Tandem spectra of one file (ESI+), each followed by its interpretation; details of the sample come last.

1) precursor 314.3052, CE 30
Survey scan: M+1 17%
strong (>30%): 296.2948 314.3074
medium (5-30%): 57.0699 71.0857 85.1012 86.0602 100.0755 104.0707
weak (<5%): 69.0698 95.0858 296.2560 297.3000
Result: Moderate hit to 3-hydroxytetradecanoyl amylamine, CCCCCCCCCCCC(O)CC(=O)NCCCCC; C19H39NO2 as [M+H]+. The formula is firmer than the structure. Branching and double-bond position are not determined by this spectrum. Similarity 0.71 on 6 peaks. RT = 306 s.
Annotated peaks: 314.3074: C19H40NO2+ (precursor); 296.2948: C19H38NO+ loss of H2O; 95.0858: C7H11+; 86.0602: C4H8NO+; 85.1012: C6H13+; 71.0857: C5H11+; 69.0698: C5H9+; 57.0699: C4H9+

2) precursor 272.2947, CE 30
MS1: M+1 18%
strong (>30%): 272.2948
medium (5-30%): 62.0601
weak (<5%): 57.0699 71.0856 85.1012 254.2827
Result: C17H38NO+; most likely C17H37NO as [M+H]+. No structure assigned. Estimated probability 0.99. RT = 307 s.
Annotated peaks: 272.2948: C17H38NO+ (precursor); 85.1012: C6H13+ loss of C11H25NO; 71.0856: C5H11+; 62.0601: C2H8NO+; 57.0699: C4H9+
Structure candidates for C17H37NO [M+H]+, most likely first: CCCCCCCCCCCCCC(C)NCCO (in silico) (0.12); 2-pentadecoxyethanamine, CCCCCCCCCCCCCCCOCCN (0.10); something else (0.78)

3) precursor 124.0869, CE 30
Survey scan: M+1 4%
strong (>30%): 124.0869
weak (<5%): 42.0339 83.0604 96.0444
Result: The ion is C6H10N3+. Estimated probability 0.97. RT = 307 s.
Annotated peaks: 124.0869: C6H10N3+ (precursor); 83.0604: C4H7N2+ loss of C2H3N; 42.0339: C2H4N+ loss of C4H6N2

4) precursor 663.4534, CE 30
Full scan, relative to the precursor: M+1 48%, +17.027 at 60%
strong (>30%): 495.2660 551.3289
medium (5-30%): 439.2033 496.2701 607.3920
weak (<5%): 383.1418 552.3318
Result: Neutral formula C42H63O4P ([M+H]+); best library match Tris(2,4-di-tert-butylphenyl)phosphate, SMILES CC(C)(C)c1ccc(OP(=O)(Oc2ccc(C(C)(C)C)cc2C(C)(C)C)Oc2ccc(C(C)(C)C)cc2C(C)(C)C)c(C(C)(C)C)c1. Stereochemistry is not determined. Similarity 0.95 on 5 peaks. RT = 308 s.
Annotated peaks: 607.3920: C38H56O4P+ loss of C4H8; 551.3289: C34H48O4P+ loss of C8H16; 495.2660: C30H40O4P+ loss of C12H24; 439.2033: C26H32O4P+

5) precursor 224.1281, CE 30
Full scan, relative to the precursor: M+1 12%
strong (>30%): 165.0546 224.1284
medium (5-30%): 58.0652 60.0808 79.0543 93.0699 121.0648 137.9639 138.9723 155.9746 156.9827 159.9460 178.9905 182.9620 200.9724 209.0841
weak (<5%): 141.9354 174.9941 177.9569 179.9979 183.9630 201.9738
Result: The ion is C12H18NO3+. Estimated probability 1.00. RT = 308 s.
Annotated peaks: 224.1284: C12H18NO3+ (precursor); 165.0546: C9H9O3+ loss of C3H9N; 121.0648: C8H9O+ loss of C4H9NO2; 93.0699: C7H9+ loss of C5H9NO3; 79.0543: C6H7+ loss of C6H11NO3; 60.0808: C3H10N+ loss of C9H8O3; 58.0652: C3H8N+ loss of C9H10O3

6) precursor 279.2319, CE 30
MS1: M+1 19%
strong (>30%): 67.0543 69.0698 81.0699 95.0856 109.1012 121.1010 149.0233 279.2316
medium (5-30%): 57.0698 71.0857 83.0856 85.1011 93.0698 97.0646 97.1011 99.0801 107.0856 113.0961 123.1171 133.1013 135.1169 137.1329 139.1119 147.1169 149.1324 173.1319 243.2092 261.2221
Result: The ion is C18H31O2+. May be an in-source fragment. Estimated probability 1.00. RT = 309 s.
Annotated peaks: 279.2316: C18H31O2+ (precursor); 261.2221: C18H29O+ loss of H2O; 149.1324: C11H17+ loss of C7H14O2; 147.1169: C11H15+ loss of C7H16O2; 139.1119: C9H15O+ loss of C9H16O; 137.1329: C10H17+ loss of C8H14O2; 135.1169: C10H15+ loss of C8H16O2; 133.1013: C10H13+ loss of C8H18O2; 123.1171: C9H15+ loss of C9H16O2; 121.1010: C9H13+ loss of C9H18O2; 113.0961: C7H13O+ loss of C11H18O; 109.1012: C8H13+ loss of C10H18O2; 107.0856: C8H11+ loss of C10H20O2; 99.0801: C6H11O+ loss of C12H20O; 97.1011: C7H13+ loss of C11H18O2; 97.0646: C6H9O+ loss of C12H22O; 95.0856: C7H11+ loss of C11H20O2; 93.0698: C7H9+ loss of C11H22O2; 85.1011: C6H13+ loss of C12H18O2; 83.0856: C6H11+ loss of C12H20O2; 81.0699: C6H9+ loss of C12H22O2; 71.0857: C5H11+; 69.0698: C5H9+; 67.0543: C5H7+; 57.0698: C4H9+

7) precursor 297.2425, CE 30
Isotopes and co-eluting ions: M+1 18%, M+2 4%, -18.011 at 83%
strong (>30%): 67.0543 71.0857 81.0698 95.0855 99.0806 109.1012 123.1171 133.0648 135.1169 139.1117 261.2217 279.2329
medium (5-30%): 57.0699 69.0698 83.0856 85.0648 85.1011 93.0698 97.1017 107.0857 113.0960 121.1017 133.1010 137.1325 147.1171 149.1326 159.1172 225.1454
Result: The ion is C18H33O3+. Estimated probability 1.00. RT = 309 s.
Annotated peaks: 261.2217: C18H29O+ loss of 2 H2O; 159.1172: C12H15+ loss of C6H18O3; 149.1326: C11H17+ loss of C7H16O3; 147.1171: C11H15+ loss of C7H18O3; 139.1117: C9H15O+ loss of C9H18O2; 137.1325: C10H17+ loss of C8H16O3; 135.1169: C10H15+ loss of C8H18O3; 133.1010: C10H13+ loss of C8H20O3; 133.0648: C9H9O+ loss of C9H24O2; 123.1171: C9H15+ loss of C9H18O3; 121.1017: C9H13+ loss of C9H20O3; 113.0960: C7H13O+ loss of C11H20O2; 109.1012: C8H13+ loss of C10H20O3; 107.0857: C8H11+ loss of C10H22O3; 99.0806: C6H11O+ loss of C12H22O2; 97.1017: C7H13+; 95.0855: C7H11+; 93.0698: C7H9+; 85.1011: C6H13+; 85.0648: C5H9O+; 83.0856: C6H11+; 81.0698: C6H9+; 71.0857: C5H11+; 69.0698: C5H9+; 67.0543: C5H7+; 57.0699: C4H9+

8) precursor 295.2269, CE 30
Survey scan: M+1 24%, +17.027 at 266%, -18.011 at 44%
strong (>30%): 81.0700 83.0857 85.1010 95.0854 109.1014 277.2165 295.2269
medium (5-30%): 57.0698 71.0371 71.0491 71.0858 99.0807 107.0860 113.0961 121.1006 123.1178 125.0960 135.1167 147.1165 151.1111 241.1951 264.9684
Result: The ion is C18H31O3+. Estimated probability 1.00. RT = 309 s.
Annotated peaks: 295.2269: C18H31O3+ (precursor); 277.2165: C18H29O2+ loss of H2O; 241.1951: C18H25+ loss of 3 H2O; 151.1111: C10H15O+ loss of C8H16O2; 147.1165: C11H15+ loss of C7H16O3; 135.1167: C10H15+ loss of C8H16O3; 125.0960: C8H13O+ loss of C10H18O2; 123.1178: C9H15+ loss of C9H16O3; 121.1006: C9H13+ loss of C9H18O3; 113.0961: C7H13O+ loss of C11H18O2; 109.1014: C8H13+ loss of C10H18O3; 107.0860: C8H11+ loss of C10H20O3; 99.0807: C6H11O+ loss of C12H20O2; 95.0854: C7H11+; 85.1010: C6H13+; 83.0857: C6H11+; 81.0700: C6H9+; 71.0858: C5H11+; 71.0491: C4H7O+; 57.0698: C4H9+

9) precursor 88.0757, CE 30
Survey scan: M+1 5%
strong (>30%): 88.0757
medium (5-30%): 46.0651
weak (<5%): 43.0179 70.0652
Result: The ion is C4H10NO+. May be an in-source fragment. Estimated probability 1.00. RT = 309 s.
Annotated peaks: 88.0757: C4H10NO+ (precursor); 70.0652: C4H8N+ loss of H2O; 46.0651: C2H8N+ loss of C2H2O; 43.0179: C2H3O+ loss of C2H7N

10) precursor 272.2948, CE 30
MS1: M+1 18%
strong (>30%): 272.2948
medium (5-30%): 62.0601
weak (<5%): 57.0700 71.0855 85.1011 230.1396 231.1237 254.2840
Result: C17H38NO+; most likely C17H37NO as [M+H]+. No structure assigned. Estimated probability 0.98. RT = 311 s.
Annotated peaks: 272.2948: C17H38NO+ (precursor); 254.2840: C17H36N+ loss of H2O; 85.1011: C6H13+ loss of C11H25NO; 71.0855: C5H11+; 62.0601: C2H8NO+; 57.0700: C4H9+
Structure candidates for C17H37NO [M+H]+, most likely first: CCCCCCCCCCCCCC(C)NCCO (in silico) (0.17); something else (0.83)

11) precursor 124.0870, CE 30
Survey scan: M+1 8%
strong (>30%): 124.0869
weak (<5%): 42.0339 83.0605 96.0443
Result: The ion is C6H10N3+. Estimated probability 0.96. RT = 311 s.
Annotated peaks: 124.0869: C6H10N3+ (precursor); 83.0605: C4H7N2+ loss of C2H3N; 42.0339: C2H4N+ loss of C4H6N2

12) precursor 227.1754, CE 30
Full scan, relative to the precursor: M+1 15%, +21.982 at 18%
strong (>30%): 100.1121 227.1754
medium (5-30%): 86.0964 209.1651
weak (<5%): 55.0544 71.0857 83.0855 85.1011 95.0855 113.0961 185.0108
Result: The ion is C12H23N2O2+. Estimated probability 1.00. RT = 311 s.
Annotated peaks: 227.1754: C12H23N2O2+ (precursor); 209.1651: C12H21N2O+ loss of H2O; 100.1121: C6H14N+ loss of C6H9NO2; 86.0964: C5H12N+ loss of C7H11NO2; 83.0855: C6H11+ loss of C6H12N2O2

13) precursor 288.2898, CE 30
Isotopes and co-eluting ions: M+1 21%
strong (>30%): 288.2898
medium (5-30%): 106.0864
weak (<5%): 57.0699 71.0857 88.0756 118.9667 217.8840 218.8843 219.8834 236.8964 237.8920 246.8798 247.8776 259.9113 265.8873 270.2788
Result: The ion is C17H38NO2+. Estimated probability 0.99. RT = 312 s.
Annotated peaks: 288.2898: C17H38NO2+ (precursor); 270.2788: C17H36NO+ loss of H2O; 71.0857: C5H11+; 57.0699: C4H9+

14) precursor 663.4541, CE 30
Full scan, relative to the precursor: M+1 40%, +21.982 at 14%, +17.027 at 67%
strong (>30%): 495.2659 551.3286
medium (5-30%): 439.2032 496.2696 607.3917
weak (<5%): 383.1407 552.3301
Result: C42H63O4P, seen as [M+H]+. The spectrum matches Tris(2,4-di-tert-butylphenyl)phosphate, CC(C)(C)c1ccc(OP(=O)(Oc2ccc(C(C)(C)C)cc2C(C)(C)C)Oc2ccc(C(C)(C)C)cc2C(C)(C)C)c(C(C)(C)C)c1 (MSI level 2). Stereochemistry is not determined. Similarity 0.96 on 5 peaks. RT = 312 s.
Annotated peaks: 607.3917: C38H56O4P+ loss of C4H8; 551.3286: C34H48O4P+ loss of C8H16; 495.2659: C30H40O4P+ loss of C12H24; 439.2032: C26H32O4P+; 383.1407: C22H24O4P+

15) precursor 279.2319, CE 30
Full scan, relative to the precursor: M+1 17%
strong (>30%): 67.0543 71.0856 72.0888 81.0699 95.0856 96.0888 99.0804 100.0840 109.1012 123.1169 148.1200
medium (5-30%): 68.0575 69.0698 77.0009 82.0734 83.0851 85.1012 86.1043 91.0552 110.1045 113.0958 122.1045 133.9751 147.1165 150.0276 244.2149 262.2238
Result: The ion is C18H31O2+. May be an in-source fragment. Estimated probability 1.00. RT = 312 s.
Annotated peaks: 147.1165: C11H15+ loss of C7H16O2; 123.1169: C9H15+ loss of C9H16O2; 113.0958: C7H13O+ loss of C11H18O; 109.1012: C8H13+ loss of C10H18O2; 99.0804: C6H11O+ loss of C12H20O; 95.0856: C7H11+ loss of C11H20O2; 85.1012: C6H13+ loss of C12H18O2; 83.0851: C6H11+ loss of C12H20O2; 81.0699: C6H9+ loss of C12H22O2; 71.0856: C5H11+; 69.0698: C5H9+; 67.0543: C5H7+

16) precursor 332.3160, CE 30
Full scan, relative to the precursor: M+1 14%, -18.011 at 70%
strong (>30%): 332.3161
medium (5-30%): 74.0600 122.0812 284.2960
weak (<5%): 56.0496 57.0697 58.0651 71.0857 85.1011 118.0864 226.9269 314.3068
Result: The ion is C19H42NO3+. Estimated probability 0.97. RT = 313 s.
Annotated peaks: 332.3161: C19H42NO3+ (precursor); 122.0812: C4H12NO3+; 118.0864: C5H12NO2+; 85.1011: C6H13+; 74.0600: C3H8NO+; 71.0857: C5H11+; 58.0651: C3H8N+; 57.0697: C4H9+; 56.0496: C3H6N+
Structure candidates for C19H42NO3 [M]+, most likely first: CCCCCCCCCCCCCCC[N+](O)(CCO)CCO (in silico) (0.14); something else (0.86)

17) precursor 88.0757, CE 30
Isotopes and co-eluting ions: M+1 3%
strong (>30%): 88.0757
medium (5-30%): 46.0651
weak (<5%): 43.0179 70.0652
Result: The ion is C4H10NO+. May be an in-source fragment. Estimated probability 1.00. RT = 314 s.
Annotated peaks: 88.0757: C4H10NO+ (precursor); 70.0652: C4H8N+ loss of H2O; 46.0651: C2H8N+ loss of C2H2O; 43.0179: C2H3O+ loss of C2H7N

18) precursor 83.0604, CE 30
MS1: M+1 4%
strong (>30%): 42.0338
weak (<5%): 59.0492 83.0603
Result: The ion is C4H7N2+. Estimated probability 0.99. RT = 314 s.
Annotated peaks: 83.0603: C4H7N2+ (precursor); 42.0338: C2H4N+ loss of C2H3N

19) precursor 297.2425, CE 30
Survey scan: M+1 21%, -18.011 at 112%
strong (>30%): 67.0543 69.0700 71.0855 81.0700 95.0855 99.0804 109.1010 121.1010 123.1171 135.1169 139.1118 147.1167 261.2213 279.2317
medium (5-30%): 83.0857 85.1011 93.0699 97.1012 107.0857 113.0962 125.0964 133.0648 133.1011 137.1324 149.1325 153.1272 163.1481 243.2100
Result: The ion is C18H33O3+. Estimated probability 1.00. RT = 314 s.
Annotated peaks: 279.2317: C18H31O2+ loss of H2O; 261.2213: C18H29O+ loss of 2 H2O; 243.2100: C18H27+ loss of 3 H2O; 163.1481: C12H19+ loss of C6H14O3; 153.1272: C10H17O+ loss of C8H16O2; 149.1325: C11H17+ loss of C7H16O3; 147.1167: C11H15+ loss of C7H18O3; 139.1118: C9H15O+ loss of C9H18O2; 137.1324: C10H17+ loss of C8H16O3; 135.1169: C10H15+ loss of C8H18O3; 133.1011: C10H13+ loss of C8H20O3; 133.0648: C9H9O+ loss of C9H24O2; 125.0964: C8H13O+ loss of C10H20O2; 123.1171: C9H15+ loss of C9H18O3; 121.1010: C9H13+ loss of C9H20O3; 113.0962: C7H13O+ loss of C11H20O2; 109.1010: C8H13+ loss of C10H20O3; 107.0857: C8H11+ loss of C10H22O3; 99.0804: C6H11O+ loss of C12H22O2; 97.1012: C7H13+; 95.0855: C7H11+; 93.0699: C7H9+; 85.1011: C6H13+; 83.0857: C6H11+; 81.0700: C6H9+; 71.0855: C5H11+; 69.0700: C5H9+; 67.0543: C5H7+

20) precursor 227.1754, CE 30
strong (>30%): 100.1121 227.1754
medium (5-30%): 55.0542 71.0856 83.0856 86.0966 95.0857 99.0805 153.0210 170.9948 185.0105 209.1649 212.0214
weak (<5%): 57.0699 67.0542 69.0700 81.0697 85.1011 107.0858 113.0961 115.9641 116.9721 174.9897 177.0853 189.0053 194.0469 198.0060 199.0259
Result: The ion is C12H23N2O2+. Estimated probability 0.90. RT = 316 s.
Annotated peaks: 227.1754: C12H23N2O2+ (precursor); 209.1649: C12H21N2O+ loss of H2O; 100.1121: C6H14N+ loss of C6H9NO2; 99.0805: C6H11O+ loss of C6H12N2O; 95.0857: C7H11+ loss of C5H12N2O2; 86.0966: C5H12N+ loss of C7H11NO2; 83.0856: C6H11+ loss of C6H12N2O2; 71.0856: C5H11+ loss of C7H12N2O2; 57.0699: C4H9+ loss of C8H14N2O2; 55.0542: C4H7+ loss of C8H16N2O2

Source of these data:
Species: Lacticaseibacillus casei
Acquired on: Thermo Orbitrap Exploris 120
Run details: dose: 1.5 mM; medium: MRS; time: 2 hours; genotype: wild type; treatment: hydrogen peroxide oxidative stress; method: positive ion mode, reversed phase; material: bacterial cells
Project: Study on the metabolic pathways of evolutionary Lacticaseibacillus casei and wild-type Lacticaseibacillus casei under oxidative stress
